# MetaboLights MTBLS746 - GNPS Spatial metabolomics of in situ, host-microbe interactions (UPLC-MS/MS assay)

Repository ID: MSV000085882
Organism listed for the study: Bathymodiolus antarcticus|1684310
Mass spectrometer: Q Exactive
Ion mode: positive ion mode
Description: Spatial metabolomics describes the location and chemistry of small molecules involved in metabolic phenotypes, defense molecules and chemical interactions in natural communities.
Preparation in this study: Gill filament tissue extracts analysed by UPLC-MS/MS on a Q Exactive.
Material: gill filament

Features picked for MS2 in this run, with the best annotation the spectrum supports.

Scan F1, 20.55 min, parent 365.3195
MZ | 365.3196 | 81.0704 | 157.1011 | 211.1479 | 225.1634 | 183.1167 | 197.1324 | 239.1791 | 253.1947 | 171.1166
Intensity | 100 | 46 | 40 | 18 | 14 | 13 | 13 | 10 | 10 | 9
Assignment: Ion formula C27H41+; adduct and structure open. Likely class: Steroids and steroid derivatives.
Fragment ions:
- 81.0704 = C6H9+
- 157.1011 = C12H13+
- 171.1166 = C13H15+ loss of C14H26
- 183.1167 = C14H15+ loss of C13H26
- 197.1324 = C15H17+ loss of C12H24
- 211.1479 = C16H19+ loss of C11H22
- 225.1634 = C17H21+ loss of C10H20
- 239.1791 = C18H23+ loss of C9H18
- 253.1947 = C19H25+ loss of C8H16
- 365.3196 = C27H41+ precursor

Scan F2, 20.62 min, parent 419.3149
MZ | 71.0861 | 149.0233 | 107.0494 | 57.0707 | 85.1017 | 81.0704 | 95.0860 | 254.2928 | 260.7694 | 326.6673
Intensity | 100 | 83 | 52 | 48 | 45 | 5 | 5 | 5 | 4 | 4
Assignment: Likely formula C26H42O4 ([M+H]+, ion C26H43O4+).
Fragment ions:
- 57.0707 = C4H9+
- 71.0861 = C5H11+
- 81.0704 = C6H9+
- 85.1017 = C6H13+
- 95.0860 = C7H11+
- 107.0494 = C7H7O+
- 149.0233 = C8H5O3+

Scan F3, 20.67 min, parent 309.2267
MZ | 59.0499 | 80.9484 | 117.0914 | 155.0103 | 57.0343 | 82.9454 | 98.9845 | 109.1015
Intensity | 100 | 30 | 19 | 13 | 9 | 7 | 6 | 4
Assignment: Likely formula C15H32O6 ([M+H]+, ion C15H33O6+).
Fragment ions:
- 57.0343 = C3H5O+
- 59.0499 = C3H7O+
- 109.1015 = C8H13+
- 117.0914 = C6H13O2+ loss of C9H20O4
Possible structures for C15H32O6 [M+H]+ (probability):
- PPG (5), CC(O)COC(C)COC(C)COC(C)COC(C)CO: 30%
- CC(O)COCC(C)OC(C)COCC(C)OC(C)CO: 5%
- CC(O)COC(C)COCC(C)OCC(C)OCC(C)O: 3%
- other: 62%

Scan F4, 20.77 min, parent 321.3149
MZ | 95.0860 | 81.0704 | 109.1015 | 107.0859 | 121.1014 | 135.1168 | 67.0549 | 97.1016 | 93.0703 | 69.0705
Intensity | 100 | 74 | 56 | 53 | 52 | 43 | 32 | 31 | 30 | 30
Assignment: Ion formula C22H41O+; adduct and structure open.
Fragment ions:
- 67.0549 = C5H7+
- 69.0705 = C5H9+
- 81.0704 = C6H9+
- 93.0703 = C7H9+
- 95.0860 = C7H11+
- 97.1016 = C7H13+
- 107.0859 = C8H11+
- 109.1015 = C8H13+
- 135.1168 = C10H15+ loss of C12H26O

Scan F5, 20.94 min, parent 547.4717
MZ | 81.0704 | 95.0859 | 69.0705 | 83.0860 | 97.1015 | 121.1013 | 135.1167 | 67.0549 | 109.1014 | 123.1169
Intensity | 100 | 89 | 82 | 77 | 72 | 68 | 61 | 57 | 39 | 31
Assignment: Ion formula C35H63O4+; adduct and structure open. Likely class: Glycerolipids.
Fragment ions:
- 67.0549 = C5H7+
- 69.0705 = C5H9+
- 81.0704 = C6H9+
- 83.0860 = C6H11+
- 95.0859 = C7H11+
- 97.1015 = C7H13+
- 109.1014 = C8H13+
- 123.1169 = C9H15+
- 135.1167 = C10H15+

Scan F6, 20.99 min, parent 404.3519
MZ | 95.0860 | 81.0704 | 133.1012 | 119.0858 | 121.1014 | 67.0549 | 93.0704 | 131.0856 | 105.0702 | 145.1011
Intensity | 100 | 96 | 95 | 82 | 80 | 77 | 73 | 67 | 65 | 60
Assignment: Tentative composition C26H46NO2+.
Fragment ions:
- 67.0549 = C5H7+
- 81.0704 = C6H9+
- 93.0704 = C7H9+
- 95.0860 = C7H11+
- 105.0702 = C8H9+
- 119.0858 = C9H11+
- 131.0856 = C10H11+
- 133.1012 = C10H13+
- 145.1011 = C11H13+

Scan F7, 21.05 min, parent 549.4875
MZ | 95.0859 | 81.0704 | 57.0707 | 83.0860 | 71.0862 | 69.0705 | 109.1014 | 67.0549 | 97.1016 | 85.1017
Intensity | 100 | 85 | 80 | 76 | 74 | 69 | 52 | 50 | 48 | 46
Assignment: Likely formula C35H66O5 ([M+H-H2O]+, ion C35H65O4+). Likely class: Glycerolipids.
Fragment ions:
- 57.0707 = C4H9+
- 67.0549 = C5H7+
- 69.0705 = C5H9+
- 71.0862 = C5H11+
- 81.0704 = C6H9+
- 83.0860 = C6H11+
- 85.1017 = C6H13+
- 95.0859 = C7H11+
- 97.1016 = C7H13+
- 109.1014 = C8H13+

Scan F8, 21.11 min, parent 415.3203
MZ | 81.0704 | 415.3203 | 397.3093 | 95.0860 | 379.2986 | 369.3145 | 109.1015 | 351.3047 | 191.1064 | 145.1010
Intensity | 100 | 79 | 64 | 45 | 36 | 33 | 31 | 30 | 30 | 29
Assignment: Ion formula C27H43O3+; adduct and structure open.
Fragment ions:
- 81.0704 = C6H9+
- 95.0860 = C7H11+
- 109.1015 = C8H13+
- 145.1010 = C11H13+
- 191.1064 = C12H15O2+
- 351.3047 = C26H39+ loss of CH2O2 + H2O
- 415.3203 = C27H43O3+ precursor

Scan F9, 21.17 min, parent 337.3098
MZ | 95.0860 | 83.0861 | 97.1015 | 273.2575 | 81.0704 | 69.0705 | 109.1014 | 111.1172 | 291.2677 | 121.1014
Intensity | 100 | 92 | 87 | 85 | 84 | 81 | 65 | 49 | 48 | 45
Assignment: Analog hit: FA 18:2 ethyl ester | [M+H]+ | delta +28.0313 | +C2H4. Formula C22H40O2, [M+H]+. Probably C2H4 more (chain two carbons longer, or two methyls); the site is not known. The scaffold is a hypothesis.
Fragment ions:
- 81.0704 = C6H9+
- 83.0861 = C6H11+
- 95.0860 = C7H11+
- 97.1015 = C7H13+
- 109.1014 = C8H13+
- 111.1172 = C8H15+
- 273.2575 = C20H33+ loss of C2H8O2

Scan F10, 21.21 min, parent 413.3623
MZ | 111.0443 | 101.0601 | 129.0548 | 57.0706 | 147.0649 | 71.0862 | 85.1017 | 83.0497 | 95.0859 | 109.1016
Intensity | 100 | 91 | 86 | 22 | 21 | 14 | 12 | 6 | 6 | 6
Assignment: Likely formula C25H48O4 ([M+H]+, ion C25H49O4+). Likely class: Fatty Acyls.
Fragment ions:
- 57.0706 = C4H9+
- 71.0862 = C5H11+
- 83.0497 = C5H7O+
- 85.1017 = C6H13+
- 95.0859 = C7H11+
- 101.0601 = C5H9O2+
- 109.1016 = C8H13+
- 111.0443 = C6H7O2+
- 129.0548 = C6H9O3+
- 147.0649 = C6H11O4+

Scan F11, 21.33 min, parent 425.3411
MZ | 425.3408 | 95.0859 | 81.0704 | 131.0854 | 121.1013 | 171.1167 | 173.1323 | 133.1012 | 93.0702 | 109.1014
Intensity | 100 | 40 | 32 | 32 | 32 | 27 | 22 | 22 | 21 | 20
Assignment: Ion formula C29H45O2+; adduct and structure open.
Fragment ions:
- 81.0704 = C6H9+
- 93.0702 = C7H9+
- 95.0859 = C7H11+
- 109.1014 = C8H13+
- 131.0854 = C10H11+
- 133.1012 = C10H13+
- 171.1167 = C13H15+
- 173.1323 = C13H17+
- 425.3408 = C29H45O2+ precursor

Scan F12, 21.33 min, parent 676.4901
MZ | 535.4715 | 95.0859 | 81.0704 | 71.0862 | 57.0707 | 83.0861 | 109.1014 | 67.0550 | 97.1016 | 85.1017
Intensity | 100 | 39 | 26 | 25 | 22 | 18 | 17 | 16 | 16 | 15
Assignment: Lipid: PE 31:1 (C36H70NO8P, [M+H]+). Sum composition; the individual chains are not resolved.
Fragment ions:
- 57.0707 = C4H9+
- 67.0550 = C5H7+
- 71.0862 = C5H11+
- 81.0704 = C6H9+
- 83.0861 = C6H11+
- 85.1017 = C6H13+
- 95.0859 = C7H11+
- 97.1016 = C7H13+
- 109.1014 = C8H13+

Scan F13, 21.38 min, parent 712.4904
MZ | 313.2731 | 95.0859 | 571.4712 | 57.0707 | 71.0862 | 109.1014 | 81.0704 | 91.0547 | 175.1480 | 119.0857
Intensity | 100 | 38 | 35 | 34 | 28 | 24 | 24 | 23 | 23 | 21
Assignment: phosphatidylethanolamine; PE 34:4; C39H70NO8P; [M+H]+.
Fragment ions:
- 57.0707 = C4H9+
- 71.0862 = C5H11+
- 81.0704 = C6H9+
- 91.0547 = C7H7+
- 95.0859 = C7H11+
- 109.1014 = C8H13+
- 119.0857 = C9H11+
- 175.1480 = C13H19+

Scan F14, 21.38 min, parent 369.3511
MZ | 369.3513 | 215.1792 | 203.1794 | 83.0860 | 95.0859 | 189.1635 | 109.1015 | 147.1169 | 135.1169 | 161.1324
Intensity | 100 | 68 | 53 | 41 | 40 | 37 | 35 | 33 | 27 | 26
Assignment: Ion formula C27H45+; adduct and structure open.
Fragment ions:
- 83.0860 = C6H11+
- 95.0859 = C7H11+
- 109.1015 = C8H13+
- 135.1169 = C10H15+
- 147.1169 = C11H15+
- 161.1324 = C12H17+
- 189.1635 = C14H21+ loss of C13H24
- 203.1794 = C15H23+ loss of C12H22
- 215.1792 = C16H23+ loss of C11H22
- 369.3513 = C27H45+ precursor
Possible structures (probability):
- Cholesterol, CC(C)CCCC(C)C1CCC2C3CC=C4CC(O)CCC4(C)C3CCC12C as [M+H-H2O]+: 12%
- CCCCCCC(C)C1CCC2C3CC=C4CC(O)CCC4(C)C3CCC12C as [M+H-H2O]+: 9%
- 5beta-cholestane-3alpha,7alpha-diol, CC(C)CCCC(C)C1CCC2C3C(O)CC4CC(O)CCC4(C)C3CCC12C as [M+H-2H2O]+: 9%
- 5-beta-cholestan-3-beta,6-beta-diol, CC(C)CCCC(C)C1CCC2C3CC(O)C4CC(O)CCC4(C)C3CCC12C as [M+H-2H2O]+: 5%
- CC(CCC(C)(C)C)C1CCC2C3CC=C4CC(O)CCC4(C)C3CCC12C as [M+H-H2O]+: 5%
- other: 60%

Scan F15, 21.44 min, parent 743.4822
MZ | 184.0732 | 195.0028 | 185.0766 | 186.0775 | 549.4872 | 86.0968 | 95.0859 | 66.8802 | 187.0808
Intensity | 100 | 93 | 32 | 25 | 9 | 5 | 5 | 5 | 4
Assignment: No annotation.

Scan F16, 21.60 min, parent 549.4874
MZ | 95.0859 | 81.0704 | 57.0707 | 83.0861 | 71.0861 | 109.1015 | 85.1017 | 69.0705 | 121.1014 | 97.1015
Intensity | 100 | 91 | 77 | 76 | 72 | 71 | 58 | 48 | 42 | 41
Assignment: Likely formula C35H66O5 ([M+H-H2O]+, ion C35H65O4+).
Fragment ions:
- 57.0707 = C4H9+
- 69.0705 = C5H9+
- 71.0861 = C5H11+
- 81.0704 = C6H9+
- 83.0861 = C6H11+
- 85.1017 = C6H13+
- 95.0859 = C7H11+
- 97.1015 = C7H13+
- 109.1015 = C8H13+

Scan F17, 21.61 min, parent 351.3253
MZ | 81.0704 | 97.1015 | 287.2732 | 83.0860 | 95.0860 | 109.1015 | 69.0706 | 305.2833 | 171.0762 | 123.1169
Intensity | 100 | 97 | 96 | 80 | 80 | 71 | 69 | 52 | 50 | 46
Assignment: Ion formula C23H43O2+; adduct and structure open.
Fragment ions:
- 69.0706 = C5H9+
- 81.0704 = C6H9+
- 83.0860 = C6H11+
- 95.0860 = C7H11+
- 97.1015 = C7H13+
- 109.1015 = C8H13+
- 123.1169 = C9H15+
- 287.2732 = C21H35+ loss of C2H8O2

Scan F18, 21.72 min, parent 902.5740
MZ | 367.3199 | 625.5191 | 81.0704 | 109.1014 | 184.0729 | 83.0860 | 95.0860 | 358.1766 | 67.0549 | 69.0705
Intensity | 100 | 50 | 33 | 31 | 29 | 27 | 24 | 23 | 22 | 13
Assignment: Lipid: PI 38:5 (C47H81O13P, [M+NH4]+).
Fragment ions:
- 67.0549 = C5H7+
- 69.0705 = C5H9+
- 81.0704 = C6H9+
- 83.0860 = C6H11+
- 95.0860 = C7H11+
- 109.1014 = C8H13+

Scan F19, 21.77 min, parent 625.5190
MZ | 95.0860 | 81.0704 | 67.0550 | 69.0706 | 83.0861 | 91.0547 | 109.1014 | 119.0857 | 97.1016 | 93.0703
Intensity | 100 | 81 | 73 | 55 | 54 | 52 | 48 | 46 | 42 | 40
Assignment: Ion formula C41H69O4+; adduct and structure open. Co-elutes with F18, which gives this ion as a fragment: possibly formed in the source.
Fragment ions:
- 67.0550 = C5H7+
- 69.0706 = C5H9+
- 81.0704 = C6H9+
- 83.0861 = C6H11+
- 91.0547 = C7H7+
- 93.0703 = C7H9+
- 95.0860 = C7H11+
- 97.1016 = C7H13+
- 109.1014 = C8H13+
- 119.0857 = C9H11+

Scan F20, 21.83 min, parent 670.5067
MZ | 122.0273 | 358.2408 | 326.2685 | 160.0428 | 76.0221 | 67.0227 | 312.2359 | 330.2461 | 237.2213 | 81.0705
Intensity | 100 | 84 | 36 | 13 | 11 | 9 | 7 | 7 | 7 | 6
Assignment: Not annotated.

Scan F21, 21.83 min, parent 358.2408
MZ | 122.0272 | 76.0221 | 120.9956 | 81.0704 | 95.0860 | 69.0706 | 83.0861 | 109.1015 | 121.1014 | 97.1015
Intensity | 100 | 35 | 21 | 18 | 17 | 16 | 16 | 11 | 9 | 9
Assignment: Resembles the [M+H-H2O]+ spectrum of 3-hydroxyhexadecanoyl serine (CCCCCCCCCCCCCC(O)CC(=O)NC(CO)C(=O)O, m/z 342.2639); the precursor differs by +S -O. Ion formula C19H36NO3S+. The link is tentative. May be an in-source fragment of F20.
Fragment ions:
- 69.0706 = C5H9+
- 76.0221 = C2H6NS+
- 81.0704 = C6H9+
- 83.0861 = C6H11+
- 95.0860 = C7H11+
- 97.1015 = C7H13+
- 109.1015 = C8H13+
- 122.0272 = C3H8NO2S+

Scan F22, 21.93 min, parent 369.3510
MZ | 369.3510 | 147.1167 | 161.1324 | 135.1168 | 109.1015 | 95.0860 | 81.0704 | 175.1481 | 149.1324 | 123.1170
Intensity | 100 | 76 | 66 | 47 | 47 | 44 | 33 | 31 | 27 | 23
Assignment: Ion formula C27H45+; adduct and structure open.
Fragment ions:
- 81.0704 = C6H9+
- 95.0860 = C7H11+
- 109.1015 = C8H13+
- 123.1170 = C9H15+
- 135.1168 = C10H15+
- 147.1167 = C11H15+
- 149.1324 = C11H17+
- 161.1324 = C12H17+
- 175.1481 = C13H19+ loss of C14H26
- 369.3510 = C27H45+ precursor

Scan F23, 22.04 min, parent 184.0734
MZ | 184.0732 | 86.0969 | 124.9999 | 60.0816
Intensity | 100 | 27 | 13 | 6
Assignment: Ion formula C5H15NO4P+; adduct and structure open. May be an in-source fragment.
Fragment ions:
- 60.0816 = C3H10N+ loss of C2H5O4P
- 86.0969 = C5H12N+ loss of H3PO4
- 124.9999 = C2H6O4P+ loss of C3H9N
- 184.0732 = C5H15NO4P+ precursor

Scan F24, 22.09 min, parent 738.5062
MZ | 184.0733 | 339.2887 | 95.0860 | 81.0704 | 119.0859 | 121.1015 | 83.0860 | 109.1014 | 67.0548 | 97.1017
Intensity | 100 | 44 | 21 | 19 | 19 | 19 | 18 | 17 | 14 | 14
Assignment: Ion formula C41H73NO8P+; adduct and structure open. Likely class: Glycerophospholipids.
Fragment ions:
- 67.0548 = C5H7+
- 81.0704 = C6H9+
- 83.0860 = C6H11+
- 95.0860 = C7H11+
- 97.1017 = C7H13+
- 109.1014 = C8H13+
- 119.0859 = C9H11+
- 184.0733 = C5H15NO4P+

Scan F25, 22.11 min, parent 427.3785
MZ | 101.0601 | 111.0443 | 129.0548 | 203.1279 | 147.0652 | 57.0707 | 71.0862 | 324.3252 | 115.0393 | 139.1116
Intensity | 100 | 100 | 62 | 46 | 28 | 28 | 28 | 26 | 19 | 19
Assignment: Likely formula C26H50O4 ([M+H]+, ion C26H51O4+).
Fragment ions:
- 57.0707 = C4H9+
- 71.0862 = C5H11+
- 101.0601 = C5H9O2+
- 111.0443 = C6H7O2+
- 115.0393 = C5H7O3+
- 129.0548 = C6H9O3+
- 139.1116 = C9H15O+
- 147.0652 = C6H11O4+
- 203.1279 = C10H19O4+

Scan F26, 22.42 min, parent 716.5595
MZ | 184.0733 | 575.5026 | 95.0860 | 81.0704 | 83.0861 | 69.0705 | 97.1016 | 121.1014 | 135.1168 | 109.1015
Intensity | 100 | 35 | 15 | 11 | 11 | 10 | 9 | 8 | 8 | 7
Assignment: Level 3: PC O-32:2 | C40H78NO7P | [M+H]+.
Fragment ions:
- 69.0705 = C5H9+
- 81.0704 = C6H9+
- 83.0861 = C6H11+
- 95.0860 = C7H11+
- 97.1016 = C7H13+
- 109.1015 = C8H13+
- 135.1168 = C10H15+
- 184.0733 = C5H15NO4P+

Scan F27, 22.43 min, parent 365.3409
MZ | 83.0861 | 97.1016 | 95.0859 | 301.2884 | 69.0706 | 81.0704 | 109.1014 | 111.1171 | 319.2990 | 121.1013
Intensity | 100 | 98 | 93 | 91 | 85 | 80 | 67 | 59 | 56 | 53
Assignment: Level 3: related to FA 18:2 ethyl ester, with +C4H8 (+56.0626 Da). So [M+H]+ of C24H44O2. Likely change: C4H8 more (longer chain). The scaffold is a hypothesis.
Fragment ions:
- 81.0704 = C6H9+
- 83.0861 = C6H11+
- 95.0859 = C7H11+
- 97.1016 = C7H13+
- 109.1014 = C8H13+
- 111.1171 = C8H15+

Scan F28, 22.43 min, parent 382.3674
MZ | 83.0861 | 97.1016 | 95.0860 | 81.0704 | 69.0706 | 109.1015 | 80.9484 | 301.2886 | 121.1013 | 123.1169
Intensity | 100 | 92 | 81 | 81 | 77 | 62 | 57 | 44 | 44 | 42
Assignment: Ion formula C24H48NO2+; adduct and structure open. Another ion of the same compound would help confirm this.
Fragment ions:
- 69.0706 = C5H9+
- 81.0704 = C6H9+
- 83.0861 = C6H11+
- 95.0860 = C7H11+
- 97.1016 = C7H13+
- 109.1015 = C8H13+
- 123.1169 = C9H15+

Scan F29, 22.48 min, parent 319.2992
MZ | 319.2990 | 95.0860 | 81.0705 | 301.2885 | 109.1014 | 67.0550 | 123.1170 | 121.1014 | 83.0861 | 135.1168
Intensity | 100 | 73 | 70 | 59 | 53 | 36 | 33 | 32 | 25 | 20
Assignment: Ion formula C22H39O+; adduct and structure open. Co-elutes with F27, which gives this ion as a fragment: possibly formed in the source.
Fragment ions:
- 67.0550 = C5H7+
- 81.0705 = C6H9+
- 83.0861 = C6H11+
- 95.0860 = C7H11+
- 109.1014 = C8H13+
- 123.1170 = C9H15+ loss of C13H24O
- 135.1168 = C10H15+ loss of C12H24O
- 319.2990 = C22H39O+ precursor

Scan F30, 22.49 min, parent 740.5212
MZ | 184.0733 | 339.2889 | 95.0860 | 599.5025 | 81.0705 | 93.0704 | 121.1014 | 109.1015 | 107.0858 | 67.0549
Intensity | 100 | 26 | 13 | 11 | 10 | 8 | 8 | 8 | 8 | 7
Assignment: Ion formula C41H75NO8P+; adduct and structure open.
Fragment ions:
- 67.0549 = C5H7+
- 81.0705 = C6H9+
- 93.0704 = C7H9+
- 95.0860 = C7H11+
- 107.0858 = C8H11+
- 109.1015 = C8H13+
- 184.0733 = C5H15NO4P+

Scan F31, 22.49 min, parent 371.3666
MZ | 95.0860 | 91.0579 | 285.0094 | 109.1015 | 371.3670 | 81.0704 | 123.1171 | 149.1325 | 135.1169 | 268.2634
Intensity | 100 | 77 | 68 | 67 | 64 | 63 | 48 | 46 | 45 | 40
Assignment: Ion formula C27H47+; adduct and structure open.
Fragment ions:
- 81.0704 = C6H9+
- 95.0860 = C7H11+
- 109.1015 = C8H13+
- 123.1171 = C9H15+
- 135.1169 = C10H15+
- 149.1325 = C11H17+
- 371.3670 = C27H47+ precursor

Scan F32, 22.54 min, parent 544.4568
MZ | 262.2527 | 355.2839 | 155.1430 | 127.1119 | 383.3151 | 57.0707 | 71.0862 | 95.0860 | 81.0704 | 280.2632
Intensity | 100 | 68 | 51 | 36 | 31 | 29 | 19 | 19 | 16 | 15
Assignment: Ion formula C31H62NO6+; adduct and structure open. Likely class: Glycerolipids.
Fragment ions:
- 57.0707 = C4H9+
- 71.0862 = C5H11+
- 81.0704 = C6H9+
- 95.0860 = C7H11+
- 127.1119 = C8H15O+
- 155.1430 = C10H19O+
- 262.2527 = C18H32N+

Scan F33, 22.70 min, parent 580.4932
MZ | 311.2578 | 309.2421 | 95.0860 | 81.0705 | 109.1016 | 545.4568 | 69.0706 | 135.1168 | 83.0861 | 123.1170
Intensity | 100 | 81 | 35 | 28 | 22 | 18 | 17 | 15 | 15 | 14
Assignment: DG 16:1_16:2, C35H62O5, [M+NH4]+; diacylglycerol by its class-specific fragments.
Fragment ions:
- 69.0706 = C5H9+
- 81.0705 = C6H9+
- 83.0861 = C6H11+
- 95.0860 = C7H11+
- 109.1016 = C8H13+
- 123.1170 = C9H15+
- 135.1168 = C10H15+
- 545.4568 = C35H61O4+ loss of H2O + NH3

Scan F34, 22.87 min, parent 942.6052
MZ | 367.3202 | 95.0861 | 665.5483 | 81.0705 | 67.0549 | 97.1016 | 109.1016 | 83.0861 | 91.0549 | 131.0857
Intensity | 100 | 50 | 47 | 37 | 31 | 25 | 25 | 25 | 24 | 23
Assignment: Formula only (level 4): ion C50H89NO13P+; adduct uncertain.
Fragment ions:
- 67.0549 = C5H7+
- 81.0705 = C6H9+
- 83.0861 = C6H11+
- 91.0549 = C7H7+
- 95.0861 = C7H11+
- 97.1016 = C7H13+
- 109.1016 = C8H13+
- 131.0857 = C10H11+
- 665.5483 = C37H78O7P+

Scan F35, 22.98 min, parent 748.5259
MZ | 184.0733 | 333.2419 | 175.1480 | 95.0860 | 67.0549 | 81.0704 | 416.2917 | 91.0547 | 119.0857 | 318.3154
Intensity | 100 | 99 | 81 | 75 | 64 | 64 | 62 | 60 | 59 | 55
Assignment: Tentative composition C43H75NO7P+.
Fragment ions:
- 67.0549 = C5H7+
- 81.0704 = C6H9+
- 91.0547 = C7H7+
- 95.0860 = C7H11+
- 119.0857 = C9H11+
- 175.1480 = C13H19+
- 184.0733 = C5H15NO4P+
- 318.3154 = C22H40N+

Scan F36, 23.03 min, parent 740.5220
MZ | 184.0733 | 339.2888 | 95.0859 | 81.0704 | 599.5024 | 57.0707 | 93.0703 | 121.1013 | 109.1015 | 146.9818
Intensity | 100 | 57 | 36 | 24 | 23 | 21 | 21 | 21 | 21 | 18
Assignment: Ion formula C41H75NO8P+; adduct and structure open. Likely class: Glycerophospholipids.
Fragment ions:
- 57.0707 = C4H9+
- 81.0704 = C6H9+
- 93.0703 = C7H9+
- 95.0859 = C7H11+
- 109.1015 = C8H13+
- 184.0733 = C5H15NO4P+

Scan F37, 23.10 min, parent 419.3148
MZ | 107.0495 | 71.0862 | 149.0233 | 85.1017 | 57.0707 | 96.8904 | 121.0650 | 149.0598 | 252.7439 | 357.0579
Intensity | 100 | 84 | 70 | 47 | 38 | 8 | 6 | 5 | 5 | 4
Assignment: Likely formula C26H42O4 ([M+H]+, ion C26H43O4+).
Fragment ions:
- 57.0707 = C4H9+
- 71.0862 = C5H11+
- 85.1017 = C6H13+
- 107.0495 = C7H7O+
- 121.0650 = C8H9O+
- 149.0233 = C8H5O3+
- 149.0598 = C9H9O2+

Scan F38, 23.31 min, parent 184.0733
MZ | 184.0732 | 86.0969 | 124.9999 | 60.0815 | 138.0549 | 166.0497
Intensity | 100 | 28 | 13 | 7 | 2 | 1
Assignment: Ion formula C5H15NO4P+; adduct and structure open. May be an in-source fragment.
Fragment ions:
- 60.0815 = C3H10N+ loss of C2H5O4P
- 86.0969 = C5H12N+ loss of H3PO4
- 124.9999 = C2H6O4P+ loss of C3H9N
- 184.0732 = C5H15NO4P+ precursor
